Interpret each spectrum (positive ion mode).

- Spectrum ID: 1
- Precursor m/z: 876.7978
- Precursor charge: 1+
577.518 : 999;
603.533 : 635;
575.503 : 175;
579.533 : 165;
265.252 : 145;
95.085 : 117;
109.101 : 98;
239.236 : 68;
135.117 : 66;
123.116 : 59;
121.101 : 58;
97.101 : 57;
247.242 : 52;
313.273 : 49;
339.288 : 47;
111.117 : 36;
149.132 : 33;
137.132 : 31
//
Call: Level 3: TG 52:2 | C55H102O6 | [M+NH4]+. Only the total of carbons and double bonds is known. Eluted at 28.3 min.
Peak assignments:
- m/z 95.085 C7H11+
- m/z 97.101 C7H13+
- m/z 109.101 C8H13+
- m/z 121.101 C9H13+
- m/z 123.116 C9H15+
- m/z 135.117 C10H15+
- m/z 239.236 C16H31O+
- m/z 247.242 C18H31+
- m/z 265.252 C18H33O+
- m/z 313.273 C19H37O3+
- m/z 339.288 C21H39O3+
- m/z 575.503 C37H67O4+
- m/z 577.518 C37H69O4+
- m/z 579.533 C37H71O4+
- m/z 603.533 C39H71O4+

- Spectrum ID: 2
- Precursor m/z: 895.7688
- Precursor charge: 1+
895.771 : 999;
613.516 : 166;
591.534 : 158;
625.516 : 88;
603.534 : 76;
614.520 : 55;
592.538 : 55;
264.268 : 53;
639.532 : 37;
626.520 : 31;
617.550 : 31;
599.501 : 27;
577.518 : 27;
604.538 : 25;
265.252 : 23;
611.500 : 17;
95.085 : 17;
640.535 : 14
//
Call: Ion C56H104NaO6+, likely [M+Na]+ of C56H104O6; structure open. Estimated probability 0.99. Eluted at 28.3 min.
Peak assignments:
- m/z 95.085 C7H11+
- m/z 265.252 C18H33O+
- m/z 577.518 C37H69O4+
- m/z 591.534 C38H71O4+
- m/z 603.534 C39H71O4+
- m/z 611.500 C38H68NaO4+
- m/z 617.550 C40H73O4+
- m/z 625.516 C39H70NaO4+
- m/z 639.532 C40H72NaO4+
- m/z 895.771 precursor

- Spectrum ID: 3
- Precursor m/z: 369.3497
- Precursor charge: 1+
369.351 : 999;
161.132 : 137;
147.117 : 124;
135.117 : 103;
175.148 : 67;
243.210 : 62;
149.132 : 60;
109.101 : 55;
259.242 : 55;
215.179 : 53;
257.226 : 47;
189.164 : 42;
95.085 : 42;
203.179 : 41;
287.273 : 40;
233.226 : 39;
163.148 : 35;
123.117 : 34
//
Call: The ion is C27H45+. Likely class: Steroids and steroid derivatives. Estimated probability 1.00. Eluted at 28.3 min.
Peak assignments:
- m/z 95.085 C7H11+
- m/z 109.101 C8H13+
- m/z 123.117 C9H15+
- m/z 135.117 C10H15+
- m/z 147.117 C11H15+
- m/z 149.132 C11H17+
- m/z 161.132 C12H17+
- m/z 163.148 C12H19+
- m/z 175.148 C13H19+
- m/z 189.164 C14H21+
- m/z 203.179 C15H23+
- m/z 215.179 C16H23+
- m/z 233.226 C17H29+
- m/z 243.210 C18H27+
- m/z 257.226 C19H29+
- m/z 259.242 C19H31+
- m/z 287.273 C21H35+
- m/z 369.351 precursor

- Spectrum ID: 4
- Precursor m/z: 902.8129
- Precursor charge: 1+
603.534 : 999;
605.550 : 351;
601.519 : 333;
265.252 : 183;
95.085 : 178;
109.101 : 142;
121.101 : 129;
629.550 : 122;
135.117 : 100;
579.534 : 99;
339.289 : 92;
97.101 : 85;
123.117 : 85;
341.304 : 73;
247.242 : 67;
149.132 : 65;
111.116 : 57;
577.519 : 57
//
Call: [M+NH4]+ of TG 54:3, C57H104O6 (rule-based lipid annotation). Only the total of carbons and double bonds is known. Eluted at 28.3 min.
Peak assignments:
- m/z 95.085 C7H11+
- m/z 97.101 C7H13+
- m/z 109.101 C8H13+
- m/z 111.116 C8H15+
- m/z 121.101 C9H13+
- m/z 123.117 C9H15+
- m/z 135.117 C10H15+
- m/z 149.132 C11H17+
- m/z 247.242 C18H31+
- m/z 265.252 C18H33O+
- m/z 339.289 C21H39O3+
- m/z 341.304 C21H41O3+
- m/z 577.519 C37H69O4+
- m/z 579.534 C37H71O4+
- m/z 601.519 C39H69O4+
- m/z 603.534 C39H71O4+
- m/z 605.550 C39H73O4+
- m/z 629.550 C41H73O4+

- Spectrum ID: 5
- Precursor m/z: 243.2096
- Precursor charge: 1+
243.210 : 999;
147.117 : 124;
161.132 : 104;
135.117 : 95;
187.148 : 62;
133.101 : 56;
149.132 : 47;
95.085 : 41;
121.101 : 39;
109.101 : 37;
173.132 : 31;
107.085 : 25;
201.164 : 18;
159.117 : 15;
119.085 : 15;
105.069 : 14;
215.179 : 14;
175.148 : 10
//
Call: The ion is C18H27+. Estimated probability 1.00. Eluted at 28.4 min.
Peak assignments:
- m/z 95.085 C7H11+
- m/z 105.069 C8H9+
- m/z 107.085 C8H11+
- m/z 109.101 C8H13+
- m/z 119.085 C9H11+
- m/z 121.101 C9H13+
- m/z 133.101 C10H13+
- m/z 135.117 C10H15+
- m/z 147.117 C11H15+
- m/z 149.132 C11H17+
- m/z 159.117 C12H15+
- m/z 161.132 C12H17+
- m/z 173.132 C13H17+
- m/z 175.148 C13H19+
- m/z 187.148 C14H19+
- m/z 201.164 C15H21+
- m/z 215.179 C16H23+
- m/z 243.210 precursor

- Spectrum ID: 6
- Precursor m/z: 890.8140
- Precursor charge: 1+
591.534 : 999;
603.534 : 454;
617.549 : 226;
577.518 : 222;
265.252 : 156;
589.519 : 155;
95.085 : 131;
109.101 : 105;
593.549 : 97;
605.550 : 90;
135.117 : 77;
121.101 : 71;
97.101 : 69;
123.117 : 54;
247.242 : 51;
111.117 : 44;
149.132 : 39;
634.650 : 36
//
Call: triacylglycerol; TG 53:2; C56H104O6; [M+NH4]+. Sum composition; the individual chains are not resolved. Eluted at 28.4 min.
Peak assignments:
- m/z 95.085 C7H11+
- m/z 97.101 C7H13+
- m/z 109.101 C8H13+
- m/z 111.117 C8H15+
- m/z 121.101 C9H13+
- m/z 123.117 C9H15+
- m/z 135.117 C10H15+
- m/z 247.242 C18H31+
- m/z 265.252 C18H33O+
- m/z 577.518 C37H69O4+
- m/z 589.519 C38H69O4+
- m/z 591.534 C38H71O4+
- m/z 593.549 C38H73O4+
- m/z 603.534 C39H71O4+
- m/z 605.550 C39H73O4+
- m/z 617.549 C40H73O4+

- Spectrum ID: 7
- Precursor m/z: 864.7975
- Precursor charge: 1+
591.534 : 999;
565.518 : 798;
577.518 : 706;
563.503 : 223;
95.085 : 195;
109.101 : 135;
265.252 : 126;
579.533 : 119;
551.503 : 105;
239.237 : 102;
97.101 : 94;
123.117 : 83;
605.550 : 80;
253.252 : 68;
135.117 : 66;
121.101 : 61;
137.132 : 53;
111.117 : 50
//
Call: Lipid: TG 51:1 (C54H102O6, [M+NH4]+). Sum composition; the individual chains are not resolved. Eluted at 28.4 min.
Peak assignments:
- m/z 95.085 C7H11+
- m/z 97.101 C7H13+
- m/z 109.101 C8H13+
- m/z 111.117 C8H15+
- m/z 121.101 C9H13+
- m/z 123.117 C9H15+
- m/z 135.117 C10H15+
- m/z 137.132 C10H17+
- m/z 239.237 C16H31O+
- m/z 253.252 C17H33O+
- m/z 265.252 C18H33O+
- m/z 551.503 C35H67O4+
- m/z 563.503 C36H67O4+
- m/z 565.518 C36H69O4+
- m/z 577.518 C37H69O4+
- m/z 579.533 C37H71O4+
- m/z 591.534 C38H71O4+
- m/z 605.550 C39H73O4+

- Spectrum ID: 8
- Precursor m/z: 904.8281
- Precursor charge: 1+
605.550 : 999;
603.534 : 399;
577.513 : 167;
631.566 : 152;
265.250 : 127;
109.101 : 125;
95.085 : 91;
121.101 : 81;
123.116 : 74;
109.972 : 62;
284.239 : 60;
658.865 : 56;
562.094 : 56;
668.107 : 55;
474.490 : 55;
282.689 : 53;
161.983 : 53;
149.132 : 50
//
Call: triacylglycerol; TG 54:2; C57H106O6; [M+NH4]+. Eluted at 28.5 min.
Peak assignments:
- m/z 95.085 C7H11+
- m/z 109.101 C8H13+
- m/z 121.101 C9H13+
- m/z 123.116 C9H15+
- m/z 149.132 C11H17+
- m/z 603.534 C39H71O4+
- m/z 605.550 C39H73O4+
- m/z 631.566 C41H75O4+

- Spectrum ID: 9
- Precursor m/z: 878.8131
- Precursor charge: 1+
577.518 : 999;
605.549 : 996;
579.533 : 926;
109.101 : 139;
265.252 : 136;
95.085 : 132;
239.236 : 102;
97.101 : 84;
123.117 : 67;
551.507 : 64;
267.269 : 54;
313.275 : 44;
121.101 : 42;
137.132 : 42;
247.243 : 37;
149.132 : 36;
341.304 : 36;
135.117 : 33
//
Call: triacylglycerol; TG 52:1; C55H104O6; [M+NH4]+. Eluted at 28.5 min.
Peak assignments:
- m/z 95.085 C7H11+
- m/z 97.101 C7H13+
- m/z 109.101 C8H13+
- m/z 121.101 C9H13+
- m/z 123.117 C9H15+
- m/z 137.132 C10H17+
- m/z 239.236 C16H31O+
- m/z 265.252 C18H33O+
- m/z 267.269 C18H35O+
- m/z 577.518 C37H69O4+
- m/z 579.533 C37H71O4+
- m/z 605.549 C39H73O4+

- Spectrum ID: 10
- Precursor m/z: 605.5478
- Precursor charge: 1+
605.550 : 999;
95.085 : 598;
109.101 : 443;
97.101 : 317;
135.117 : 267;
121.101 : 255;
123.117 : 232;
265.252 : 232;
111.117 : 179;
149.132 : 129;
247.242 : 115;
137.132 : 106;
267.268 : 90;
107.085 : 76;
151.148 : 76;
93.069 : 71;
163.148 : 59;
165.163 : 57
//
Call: The ion is C39H73O4+. Likely class: Glycerolipids. Estimated probability 0.96. Eluted at 28.5 min.
Peak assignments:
- m/z 93.069 C7H9+
- m/z 95.085 C7H11+
- m/z 97.101 C7H13+
- m/z 107.085 C8H11+
- m/z 109.101 C8H13+
- m/z 111.117 C8H15+
- m/z 121.101 C9H13+
- m/z 123.117 C9H15+
- m/z 135.117 C10H15+
- m/z 137.132 C10H17+
- m/z 149.132 C11H17+
- m/z 151.148 C11H19+
- m/z 163.148 C12H19+
- m/z 165.163 C12H21+
- m/z 247.242 C18H31+
- m/z 265.252 C18H33O+
- m/z 267.268 C18H35O+
- m/z 605.550 precursor

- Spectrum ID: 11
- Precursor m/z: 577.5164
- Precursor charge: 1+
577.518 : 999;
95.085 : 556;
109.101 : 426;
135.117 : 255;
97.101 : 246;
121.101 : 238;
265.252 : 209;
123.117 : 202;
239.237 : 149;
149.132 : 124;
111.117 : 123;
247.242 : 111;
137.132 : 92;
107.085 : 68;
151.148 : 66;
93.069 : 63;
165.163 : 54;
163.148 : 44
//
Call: The ion is C37H69O4+. Likely class: Glycerolipids. Estimated probability 1.00. Eluted at 28.5 min.
Peak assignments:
- m/z 93.069 C7H9+
- m/z 95.085 C7H11+
- m/z 97.101 C7H13+
- m/z 107.085 C8H11+
- m/z 109.101 C8H13+
- m/z 111.117 C8H15+
- m/z 121.101 C9H13+
- m/z 123.117 C9H15+
- m/z 135.117 C10H15+
- m/z 137.132 C10H17+
- m/z 149.132 C11H17+
- m/z 151.148 C11H19+
- m/z 163.148 C12H19+
- m/z 165.163 C12H21+
- m/z 239.237 C16H31O+
- m/z 247.242 C18H31+
- m/z 265.252 C18H33O+
- m/z 577.518 precursor

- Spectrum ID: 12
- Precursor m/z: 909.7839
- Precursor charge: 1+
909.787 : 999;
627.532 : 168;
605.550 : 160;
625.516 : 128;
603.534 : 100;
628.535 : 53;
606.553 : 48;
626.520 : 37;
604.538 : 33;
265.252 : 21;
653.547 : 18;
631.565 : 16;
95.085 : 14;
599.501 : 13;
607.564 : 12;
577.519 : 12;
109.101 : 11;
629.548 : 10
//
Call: Ion C57H106NaO6+, likely [M+Na]+ of C57H106O6; structure open. Likely class: Glycerolipids. Estimated probability 0.96. Eluted at 28.6 min.
Peak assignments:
- m/z 95.085 C7H11+
- m/z 109.101 C8H13+
- m/z 265.252 C18H33O+
- m/z 577.519 C37H69O4+
- m/z 603.534 C39H71O4+
- m/z 605.550 C39H73O4+
- m/z 625.516 C39H70NaO4+
- m/z 653.547 C41H74NaO4+
- m/z 909.787 precursor

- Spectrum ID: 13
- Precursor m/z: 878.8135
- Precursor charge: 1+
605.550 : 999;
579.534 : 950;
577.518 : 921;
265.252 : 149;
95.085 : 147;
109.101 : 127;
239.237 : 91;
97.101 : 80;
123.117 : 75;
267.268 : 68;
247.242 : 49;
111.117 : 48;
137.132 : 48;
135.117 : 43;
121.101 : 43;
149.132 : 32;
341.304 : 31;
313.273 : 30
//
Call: Lipid: TG 52:1 (C55H104O6, [M+NH4]+). Eluted at 28.6 min.
Peak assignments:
- m/z 95.085 C7H11+
- m/z 97.101 C7H13+
- m/z 109.101 C8H13+
- m/z 111.117 C8H15+
- m/z 121.101 C9H13+
- m/z 123.117 C9H15+
- m/z 135.117 C10H15+
- m/z 137.132 C10H17+
- m/z 239.237 C16H31O+
- m/z 247.242 C18H31+
- m/z 265.252 C18H33O+
- m/z 267.268 C18H35O+
- m/z 577.518 C37H69O4+
- m/z 579.534 C37H71O4+
- m/z 605.550 C39H73O4+

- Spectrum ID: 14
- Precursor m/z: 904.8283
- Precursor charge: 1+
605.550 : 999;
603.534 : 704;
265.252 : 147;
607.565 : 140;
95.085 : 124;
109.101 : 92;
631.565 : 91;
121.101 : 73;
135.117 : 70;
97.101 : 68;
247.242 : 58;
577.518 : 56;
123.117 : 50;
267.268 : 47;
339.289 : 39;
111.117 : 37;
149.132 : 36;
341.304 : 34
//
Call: Lipid: TG 54:2 (C57H106O6, [M+NH4]+). Eluted at 28.6 min.
Peak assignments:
- m/z 95.085 C7H11+
- m/z 97.101 C7H13+
- m/z 109.101 C8H13+
- m/z 121.101 C9H13+
- m/z 123.117 C9H15+
- m/z 135.117 C10H15+
- m/z 247.242 C18H31+
- m/z 265.252 C18H33O+
- m/z 267.268 C18H35O+
- m/z 577.518 C37H69O4+
- m/z 603.534 C39H71O4+
- m/z 605.550 C39H73O4+
- m/z 607.565 C39H75O4+
- m/z 631.565 C41H75O4+

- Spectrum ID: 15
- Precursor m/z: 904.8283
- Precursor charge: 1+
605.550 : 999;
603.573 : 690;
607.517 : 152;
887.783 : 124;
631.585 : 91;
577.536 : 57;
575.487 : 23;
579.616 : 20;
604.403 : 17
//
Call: Best ion formula, uncertain: C57H110NO6+. Eluted at 28.6 min.
Peak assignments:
- m/z 605.550 C39H73O4+
- m/z 607.517 C37H69NO5+•
- m/z 631.585 C38H79O6+

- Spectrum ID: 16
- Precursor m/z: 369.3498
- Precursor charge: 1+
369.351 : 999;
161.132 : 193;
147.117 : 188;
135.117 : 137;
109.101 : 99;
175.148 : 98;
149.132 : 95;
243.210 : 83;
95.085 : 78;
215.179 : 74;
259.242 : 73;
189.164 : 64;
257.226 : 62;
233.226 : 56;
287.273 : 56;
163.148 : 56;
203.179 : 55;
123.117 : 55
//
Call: The ion is C27H45+. Estimated probability 1.00. Eluted at 28.6 min.
Peak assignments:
- m/z 95.085 C7H11+
- m/z 109.101 C8H13+
- m/z 123.117 C9H15+
- m/z 135.117 C10H15+
- m/z 147.117 C11H15+
- m/z 149.132 C11H17+
- m/z 161.132 C12H17+
- m/z 163.148 C12H19+
- m/z 175.148 C13H19+
- m/z 189.164 C14H21+
- m/z 203.179 C15H23+
- m/z 215.179 C16H23+
- m/z 233.226 C17H29+
- m/z 243.210 C18H27+
- m/z 257.226 C19H29+
- m/z 259.242 C19H31+
- m/z 287.273 C21H35+
- m/z 369.351 precursor

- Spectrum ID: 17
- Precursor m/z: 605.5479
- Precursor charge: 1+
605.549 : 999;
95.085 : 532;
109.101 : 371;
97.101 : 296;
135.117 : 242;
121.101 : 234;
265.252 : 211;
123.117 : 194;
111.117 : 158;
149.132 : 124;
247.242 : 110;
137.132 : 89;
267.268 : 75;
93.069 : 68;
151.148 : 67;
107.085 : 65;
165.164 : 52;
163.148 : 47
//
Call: The ion is C39H73O4+. Likely class: Glycerolipids. Estimated probability 0.96. Eluted at 28.7 min.
Peak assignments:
- m/z 93.069 C7H9+
- m/z 95.085 C7H11+
- m/z 97.101 C7H13+
- m/z 107.085 C8H11+
- m/z 109.101 C8H13+
- m/z 111.117 C8H15+
- m/z 121.101 C9H13+
- m/z 123.117 C9H15+
- m/z 135.117 C10H15+
- m/z 137.132 C10H17+
- m/z 149.132 C11H17+
- m/z 151.148 C11H19+
- m/z 163.148 C12H19+
- m/z 165.164 C12H21+
- m/z 247.242 C18H31+
- m/z 265.252 C18H33O+
- m/z 267.268 C18H35O+
- m/z 605.549 precursor

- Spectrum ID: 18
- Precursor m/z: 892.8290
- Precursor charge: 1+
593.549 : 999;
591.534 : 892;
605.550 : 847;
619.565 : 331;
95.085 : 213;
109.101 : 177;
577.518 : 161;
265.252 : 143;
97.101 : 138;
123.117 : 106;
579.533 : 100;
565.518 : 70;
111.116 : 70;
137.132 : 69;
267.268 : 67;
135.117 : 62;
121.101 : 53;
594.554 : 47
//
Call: Level 3: TG 53:1 | C56H106O6 | [M+NH4]+. Eluted at 28.7 min.
Peak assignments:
- m/z 95.085 C7H11+
- m/z 97.101 C7H13+
- m/z 109.101 C8H13+
- m/z 111.116 C8H15+
- m/z 121.101 C9H13+
- m/z 123.117 C9H15+
- m/z 135.117 C10H15+
- m/z 137.132 C10H17+
- m/z 265.252 C18H33O+
- m/z 267.268 C18H35O+
- m/z 565.518 C36H69O4+
- m/z 577.518 C37H69O4+
- m/z 579.533 C37H71O4+
- m/z 591.534 C38H71O4+
- m/z 593.549 C38H73O4+
- m/z 605.550 C39H73O4+
- m/z 619.565 C40H75O4+

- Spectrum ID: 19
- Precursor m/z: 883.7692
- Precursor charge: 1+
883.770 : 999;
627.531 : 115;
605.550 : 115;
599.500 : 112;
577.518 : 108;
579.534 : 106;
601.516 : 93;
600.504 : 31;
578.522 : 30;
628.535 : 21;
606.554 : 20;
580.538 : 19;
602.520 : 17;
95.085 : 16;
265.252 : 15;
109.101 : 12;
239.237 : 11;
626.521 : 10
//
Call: Ion C55H104NaO6+, likely [M+Na]+ of C55H104O6; structure open. Likely class: Glycerolipids. Estimated probability 0.99. Eluted at 28.7 min.
Peak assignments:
- m/z 95.085 C7H11+
- m/z 109.101 C8H13+
- m/z 239.237 C16H31O+
- m/z 265.252 C18H33O+
- m/z 577.518 C37H69O4+
- m/z 579.534 C37H71O4+
- m/z 599.500 C37H68NaO4+
- m/z 605.550 C39H73O4+
- m/z 627.531 C39H72NaO4+
- m/z 883.770 precursor

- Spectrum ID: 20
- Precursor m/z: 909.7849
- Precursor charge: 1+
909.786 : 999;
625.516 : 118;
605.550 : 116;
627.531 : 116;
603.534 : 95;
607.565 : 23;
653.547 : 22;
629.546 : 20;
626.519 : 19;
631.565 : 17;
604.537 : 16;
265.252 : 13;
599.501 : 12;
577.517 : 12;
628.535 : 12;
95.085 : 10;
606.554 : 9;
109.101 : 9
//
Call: Ion C57H106NaO6+, likely [M+Na]+ of C57H106O6; structure open. Likely class: Glycerolipids. Estimated probability 0.99. Eluted at 28.7 min.
Peak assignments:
- m/z 95.085 C7H11+
- m/z 109.101 C8H13+
- m/z 265.252 C18H33O+
- m/z 603.534 C39H71O4+
- m/z 605.550 C39H73O4+
- m/z 625.516 C39H70NaO4+
- m/z 631.565 C41H75O4+
- m/z 653.547 C41H74NaO4+
- m/z 909.786 precursor

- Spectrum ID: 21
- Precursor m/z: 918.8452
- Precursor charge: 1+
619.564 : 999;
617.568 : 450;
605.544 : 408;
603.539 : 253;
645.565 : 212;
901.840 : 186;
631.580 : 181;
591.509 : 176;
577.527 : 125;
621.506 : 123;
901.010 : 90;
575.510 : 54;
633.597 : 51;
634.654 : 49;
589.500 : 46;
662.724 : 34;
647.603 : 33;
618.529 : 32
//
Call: The ion is C58H112NO6+. Likely class: Glycerolipids. Estimated probability 1.00. Eluted at 28.8 min.
Peak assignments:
- m/z 617.568 C37H77O6+
- m/z 619.564 C40H75O4+
- m/z 621.506 C38H69O6+
- m/z 645.565 C41H75NO4+•
- m/z 901.840 C58H111NO5+•

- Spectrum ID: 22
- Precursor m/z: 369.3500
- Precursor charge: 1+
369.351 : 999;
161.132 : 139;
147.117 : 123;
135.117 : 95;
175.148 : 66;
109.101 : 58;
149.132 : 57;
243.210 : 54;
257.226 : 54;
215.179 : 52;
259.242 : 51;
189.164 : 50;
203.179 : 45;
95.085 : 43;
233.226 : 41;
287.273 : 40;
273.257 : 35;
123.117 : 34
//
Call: The ion is C27H45+. Likely class: Steroids and steroid derivatives. Estimated probability 1.00. Eluted at 28.8 min.
Peak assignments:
- m/z 95.085 C7H11+
- m/z 109.101 C8H13+
- m/z 123.117 C9H15+
- m/z 135.117 C10H15+
- m/z 147.117 C11H15+
- m/z 149.132 C11H17+
- m/z 161.132 C12H17+
- m/z 175.148 C13H19+
- m/z 189.164 C14H21+
- m/z 203.179 C15H23+
- m/z 215.179 C16H23+
- m/z 233.226 C17H29+
- m/z 243.210 C18H27+
- m/z 257.226 C19H29+
- m/z 259.242 C19H31+
- m/z 273.257 C20H33+
- m/z 287.273 C21H35+
- m/z 369.351 precursor

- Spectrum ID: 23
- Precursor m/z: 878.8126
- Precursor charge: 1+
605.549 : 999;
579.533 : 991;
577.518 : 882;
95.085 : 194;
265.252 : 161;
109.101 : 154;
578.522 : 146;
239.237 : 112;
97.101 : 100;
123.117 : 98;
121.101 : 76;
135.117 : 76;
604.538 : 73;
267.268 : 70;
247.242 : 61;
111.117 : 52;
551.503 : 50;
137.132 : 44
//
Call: triacylglycerol; TG 52:1; C55H104O6; [M+NH4]+. Sum composition; the individual chains are not resolved. Eluted at 28.8 min.
Peak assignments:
- m/z 95.085 C7H11+
- m/z 97.101 C7H13+
- m/z 109.101 C8H13+
- m/z 111.117 C8H15+
- m/z 121.101 C9H13+
- m/z 123.117 C9H15+
- m/z 135.117 C10H15+
- m/z 137.132 C10H17+
- m/z 239.237 C16H31O+
- m/z 247.242 C18H31+
- m/z 265.252 C18H33O+
- m/z 267.268 C18H35O+
- m/z 551.503 C35H67O4+
- m/z 577.518 C37H69O4+
- m/z 579.533 C37H71O4+
- m/z 605.549 C39H73O4+

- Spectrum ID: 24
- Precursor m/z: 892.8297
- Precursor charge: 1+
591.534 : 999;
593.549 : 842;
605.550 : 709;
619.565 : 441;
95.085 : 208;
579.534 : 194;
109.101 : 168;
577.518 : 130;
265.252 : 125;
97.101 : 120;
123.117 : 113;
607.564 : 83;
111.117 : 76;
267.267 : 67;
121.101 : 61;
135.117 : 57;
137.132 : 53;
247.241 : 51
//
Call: [M+NH4]+ of TG 53:1, C56H106O6 (rule-based lipid annotation). Eluted at 28.8 min.
Peak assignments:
- m/z 95.085 C7H11+
- m/z 97.101 C7H13+
- m/z 109.101 C8H13+
- m/z 111.117 C8H15+
- m/z 121.101 C9H13+
- m/z 123.117 C9H15+
- m/z 135.117 C10H15+
- m/z 137.132 C10H17+
- m/z 247.241 C18H31+
- m/z 265.252 C18H33O+
- m/z 267.267 C18H35O+
- m/z 577.518 C37H69O4+
- m/z 579.534 C37H71O4+
- m/z 591.534 C38H71O4+
- m/z 593.549 C38H73O4+
- m/z 605.550 C39H73O4+
- m/z 607.564 C39H75O4+
- m/z 619.565 C40H75O4+

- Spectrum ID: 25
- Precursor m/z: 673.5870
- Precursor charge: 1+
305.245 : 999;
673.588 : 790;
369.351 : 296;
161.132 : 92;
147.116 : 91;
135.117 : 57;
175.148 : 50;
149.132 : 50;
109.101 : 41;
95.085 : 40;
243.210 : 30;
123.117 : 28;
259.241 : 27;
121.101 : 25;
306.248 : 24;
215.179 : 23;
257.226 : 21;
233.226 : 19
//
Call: Ion C45H78NaO2+, likely [M+Na]+ of C45H78O2; structure open. Likely class: Steroids and steroid derivatives. Estimated probability 0.97. Eluted at 28.9 min.
Peak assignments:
- m/z 109.101 C8H13+
- m/z 135.117 C10H15+
- m/z 147.116 C11H15+
- m/z 149.132 C11H17+
- m/z 161.132 C12H17+
- m/z 175.148 C13H19+
- m/z 305.245 C18H34NaO2+
- m/z 369.351 C27H45+
- m/z 673.588 precursor

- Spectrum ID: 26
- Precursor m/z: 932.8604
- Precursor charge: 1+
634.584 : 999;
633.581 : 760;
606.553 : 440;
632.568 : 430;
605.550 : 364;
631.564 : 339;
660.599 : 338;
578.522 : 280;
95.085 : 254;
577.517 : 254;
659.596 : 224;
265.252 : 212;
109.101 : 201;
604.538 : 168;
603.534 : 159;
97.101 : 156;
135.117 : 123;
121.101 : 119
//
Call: Level 3: TG 56:2 | C59H110O6 | [M+NH4]+. Eluted at 28.9 min.
Peak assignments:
- m/z 95.085 C7H11+
- m/z 97.101 C7H13+
- m/z 109.101 C8H13+
- m/z 121.101 C9H13+
- m/z 135.117 C10H15+
- m/z 265.252 C18H33O+
- m/z 577.517 C37H69O4+
- m/z 603.534 C39H71O4+
- m/z 605.550 C39H73O4+
- m/z 631.564 C41H75O4+
- m/z 633.581 C41H77O4+
- m/z 659.596 C43H79O4+

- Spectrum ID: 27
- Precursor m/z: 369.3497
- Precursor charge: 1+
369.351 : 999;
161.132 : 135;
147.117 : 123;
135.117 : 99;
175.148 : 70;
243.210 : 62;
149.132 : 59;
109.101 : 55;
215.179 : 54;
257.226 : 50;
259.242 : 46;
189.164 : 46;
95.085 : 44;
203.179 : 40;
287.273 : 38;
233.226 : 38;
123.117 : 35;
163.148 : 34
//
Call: The ion is C27H45+. Likely class: Steroids and steroid derivatives. Estimated probability 1.00. Eluted at 28.9 min.
Peak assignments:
- m/z 95.085 C7H11+
- m/z 109.101 C8H13+
- m/z 123.117 C9H15+
- m/z 135.117 C10H15+
- m/z 147.117 C11H15+
- m/z 149.132 C11H17+
- m/z 161.132 C12H17+
- m/z 163.148 C12H19+
- m/z 175.148 C13H19+
- m/z 189.164 C14H21+
- m/z 203.179 C15H23+
- m/z 215.179 C16H23+
- m/z 233.226 C17H29+
- m/z 243.210 C18H27+
- m/z 257.226 C19H29+
- m/z 259.242 C19H31+
- m/z 287.273 C21H35+
- m/z 369.351 precursor

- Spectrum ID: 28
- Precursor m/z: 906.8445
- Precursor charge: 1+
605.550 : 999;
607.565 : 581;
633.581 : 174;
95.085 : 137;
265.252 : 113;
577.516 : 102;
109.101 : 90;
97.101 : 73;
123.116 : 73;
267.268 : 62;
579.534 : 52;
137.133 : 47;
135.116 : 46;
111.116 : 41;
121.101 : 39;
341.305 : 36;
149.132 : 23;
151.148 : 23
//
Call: Lipid: TG 54:1 (C57H108O6, [M+NH4]+). Eluted at 29.0 min.
Peak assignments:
- m/z 95.085 C7H11+
- m/z 97.101 C7H13+
- m/z 109.101 C8H13+
- m/z 111.116 C8H15+
- m/z 123.116 C9H15+
- m/z 135.116 C10H15+
- m/z 137.133 C10H17+
- m/z 265.252 C18H33O+
- m/z 267.268 C18H35O+
- m/z 577.516 C37H69O4+
- m/z 579.534 C37H71O4+
- m/z 605.550 C39H73O4+
- m/z 607.565 C39H75O4+
- m/z 633.581 C41H77O4+

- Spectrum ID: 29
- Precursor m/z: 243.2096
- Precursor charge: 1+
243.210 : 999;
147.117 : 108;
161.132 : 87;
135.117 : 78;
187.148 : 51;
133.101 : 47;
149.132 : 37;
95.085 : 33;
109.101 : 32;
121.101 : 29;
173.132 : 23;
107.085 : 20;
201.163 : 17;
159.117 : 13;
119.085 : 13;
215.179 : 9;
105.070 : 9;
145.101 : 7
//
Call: The ion is C18H27+. Estimated probability 1.00. Eluted at 29.0 min.
Peak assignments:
- m/z 95.085 C7H11+
- m/z 105.070 C8H9+
- m/z 107.085 C8H11+
- m/z 109.101 C8H13+
- m/z 119.085 C9H11+
- m/z 121.101 C9H13+
- m/z 133.101 C10H13+
- m/z 135.117 C10H15+
- m/z 145.101 C11H13+
- m/z 147.117 C11H15+
- m/z 149.132 C11H17+
- m/z 159.117 C12H15+
- m/z 161.132 C12H17+
- m/z 173.132 C13H17+
- m/z 187.148 C14H19+
- m/z 201.163 C15H21+
- m/z 215.179 C16H23+
- m/z 243.210 precursor

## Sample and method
Species: Homo sapiens
Instrument: LTQ Velos ETD
Sample metadata: clinical group: undiagnosed disease network participant (proband or relative); material: blood plasma; method: LC-MS/MS lipidomics, positive mode
Project: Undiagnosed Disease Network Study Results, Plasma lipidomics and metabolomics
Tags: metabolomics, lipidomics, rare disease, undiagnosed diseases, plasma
